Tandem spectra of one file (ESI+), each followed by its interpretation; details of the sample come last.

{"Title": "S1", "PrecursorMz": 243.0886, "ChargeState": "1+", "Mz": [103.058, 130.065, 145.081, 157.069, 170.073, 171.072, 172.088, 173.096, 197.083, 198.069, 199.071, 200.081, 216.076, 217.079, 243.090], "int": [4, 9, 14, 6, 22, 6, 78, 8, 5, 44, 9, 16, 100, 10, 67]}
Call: [M+H]+ of lumichrome (C12H10N4O2); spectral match. Cc1cc2nc3[nH]c(=O)[nH]c(=O)c3nc2cc1C. Class: Organoheterocyclic compounds > Pteridines and derivatives. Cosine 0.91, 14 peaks. Retention time: 3.4 min.
Peaks: m/z 243.090 precursor | m/z 216.076 C11H10N3O2+ loss of HCN | m/z 200.081 C11H10N3O+ loss of HNCO | m/z 198.069 C11H8N3O+ loss of CH3NO | m/z 197.083 C11H9N4+ loss of CH2O2 | m/z 172.088 C10H10N3+ loss of C2HNO2 | m/z 130.065 C9H8N+ loss of C3H3N3O2

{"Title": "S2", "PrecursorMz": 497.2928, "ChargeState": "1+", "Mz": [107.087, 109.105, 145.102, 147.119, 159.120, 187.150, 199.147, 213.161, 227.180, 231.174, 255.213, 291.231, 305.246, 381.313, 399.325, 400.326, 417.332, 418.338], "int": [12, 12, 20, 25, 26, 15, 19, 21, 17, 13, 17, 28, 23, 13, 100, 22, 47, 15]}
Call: Neutral formula C27H48O8S ([M+H-2H2O]+); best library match CARP toxin, SMILES CC(CCCC(CO)COS(=O)(=O)O)C1CCC2C3C(O)CC4CC(O)CCC4(C)C3CC(O)C12C. Class: Lipids and lipid-like molecules / Steroids and steroid derivatives. Retention time: 4.7 min.
Peaks: m/z 399.325 C27H43O2+ loss of H2O4S | m/z 305.246 C20H33O2+ loss of C7H12O4S | m/z 291.231 C19H31O2+ | m/z 231.174 C16H23O+ | m/z 227.180 C17H23+ | m/z 199.147 C15H19+ | m/z 187.150 C14H19+ | m/z 159.120 C9H19S+ | m/z 147.119 C11H15+ | m/z 145.102 C11H13+ | m/z 107.087 C8H11+

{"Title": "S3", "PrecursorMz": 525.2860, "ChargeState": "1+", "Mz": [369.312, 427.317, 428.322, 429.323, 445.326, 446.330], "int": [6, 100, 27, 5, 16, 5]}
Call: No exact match. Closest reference: a known compound, CC(CCC(CCO)OS(=O)(=O)O)C1CCC2C3C(O)CC4CC(O)CCC4(C)C3CC(O)C12C ([M+Na]+ 541.2806), shifted by -15.9949 (-O). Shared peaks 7, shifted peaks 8. Likely C26H46O7S, observed as [M+Na]+. Treat the relationship as a lead only. Retention time: 4.8 min.
Peaks: m/z 427.317 C26H44NaO3+ loss of H2O4S

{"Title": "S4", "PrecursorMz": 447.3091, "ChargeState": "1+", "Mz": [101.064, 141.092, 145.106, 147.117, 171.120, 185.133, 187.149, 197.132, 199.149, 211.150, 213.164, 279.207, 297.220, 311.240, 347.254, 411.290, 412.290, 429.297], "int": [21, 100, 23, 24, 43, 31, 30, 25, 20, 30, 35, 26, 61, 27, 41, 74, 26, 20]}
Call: Composition C27H43O5+; not identified further. Retention time: 5.5 min.
Peaks: m/z 429.297 C27H41O4+ loss of H2O | m/z 411.290 C27H39O3+ loss of 2 H2O | m/z 311.240 C22H31O+ loss of C5H12O4 | m/z 297.220 C21H29O+ loss of C6H14O4 | m/z 213.164 C16H21+ | m/z 211.150 C16H19+ | m/z 199.149 C15H19+ | m/z 197.132 C15H17+ | m/z 187.149 C14H19+ | m/z 185.133 C14H17+ | m/z 147.117 C11H15+ | m/z 141.092 C8H13O2+

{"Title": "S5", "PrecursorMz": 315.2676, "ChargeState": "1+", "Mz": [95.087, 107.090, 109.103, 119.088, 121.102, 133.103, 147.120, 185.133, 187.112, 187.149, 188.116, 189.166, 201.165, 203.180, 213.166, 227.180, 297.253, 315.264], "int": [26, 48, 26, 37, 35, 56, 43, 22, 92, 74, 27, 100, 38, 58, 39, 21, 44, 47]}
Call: The ion is best explained as C22H35O+. Retention time: 5.9 min.
Peaks: m/z 227.180 C17H23+ loss of C5H12O | m/z 213.166 C16H21+ loss of C6H14O | m/z 203.180 C15H23+ loss of C7H12O | m/z 201.165 C15H21+ loss of C7H14O | m/z 189.166 C14H21+ loss of C8H14O | m/z 187.149 C14H19+ loss of C8H16O | m/z 187.112 C13H15O+ loss of C9H20 | m/z 185.133 C14H17+ loss of C8H18O | m/z 121.102 C9H13+ loss of C13H22O | m/z 119.088 C9H11+ loss of C13H24O | m/z 109.103 C8H13+ | m/z 95.087 C7H11+

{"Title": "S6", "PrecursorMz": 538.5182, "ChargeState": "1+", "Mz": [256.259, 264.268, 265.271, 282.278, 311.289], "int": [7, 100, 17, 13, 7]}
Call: ceramide; Cer 18:1;O2/16:0; C34H67NO3; [M+H]+. Double-bond positions are not determined. Retention time: 7.9 min.
Peaks: m/z 282.278 C18H36NO+ | m/z 264.268 C18H34N+

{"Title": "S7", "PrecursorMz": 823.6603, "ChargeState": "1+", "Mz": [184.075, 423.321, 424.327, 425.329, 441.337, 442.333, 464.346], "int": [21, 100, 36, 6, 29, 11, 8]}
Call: Composition C54H88NaO4+; not identified further. Class: Steroids and steroid derivatives. Retention time: 8.0 min.
Peaks: m/z 423.321 C27H44NaO2+

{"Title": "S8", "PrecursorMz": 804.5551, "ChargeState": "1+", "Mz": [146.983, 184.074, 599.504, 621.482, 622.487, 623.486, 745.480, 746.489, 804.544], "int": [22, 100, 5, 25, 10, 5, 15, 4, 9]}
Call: [M+H]+ of PC 38:7, C46H78NO8P. Retention time: 8.4 min.
Peaks: m/z 745.480 C43H70O8P+ loss of C3H9N | m/z 599.504 C39H67O4+ | m/z 184.074 C5H15NO4P+ | m/z 146.983 C4H4O4P+

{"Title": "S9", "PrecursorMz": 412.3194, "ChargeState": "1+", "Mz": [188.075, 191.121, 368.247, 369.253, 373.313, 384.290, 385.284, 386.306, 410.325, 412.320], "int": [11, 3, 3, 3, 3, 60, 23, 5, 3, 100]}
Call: Composition C27H42NO2+; not identified further. Retention time: 9.0 min.
Peaks: m/z 412.320 precursor | m/z 386.306 C25H40NO2+ loss of C2H2 | m/z 384.290 C25H38NO2+ loss of C2H4 | m/z 373.313 C25H41O2+ loss of C2HN

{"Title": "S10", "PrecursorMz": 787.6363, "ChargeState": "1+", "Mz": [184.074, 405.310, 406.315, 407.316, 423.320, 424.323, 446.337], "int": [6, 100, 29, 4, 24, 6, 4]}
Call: Composition C54H84NaO2+; not identified further. Class: Steroids and steroid derivatives. Retention time: 9.1 min.
Peaks: m/z 405.310 C27H42NaO+

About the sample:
Source given for the study: animalia
MS platform: maXis
Preparation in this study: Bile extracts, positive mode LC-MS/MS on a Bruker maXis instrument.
Method: positive mode LC-MS/MS, maXis
Material: bile
Study: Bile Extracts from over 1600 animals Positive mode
Keywords: Bile Acids, Animals, Bile Salts
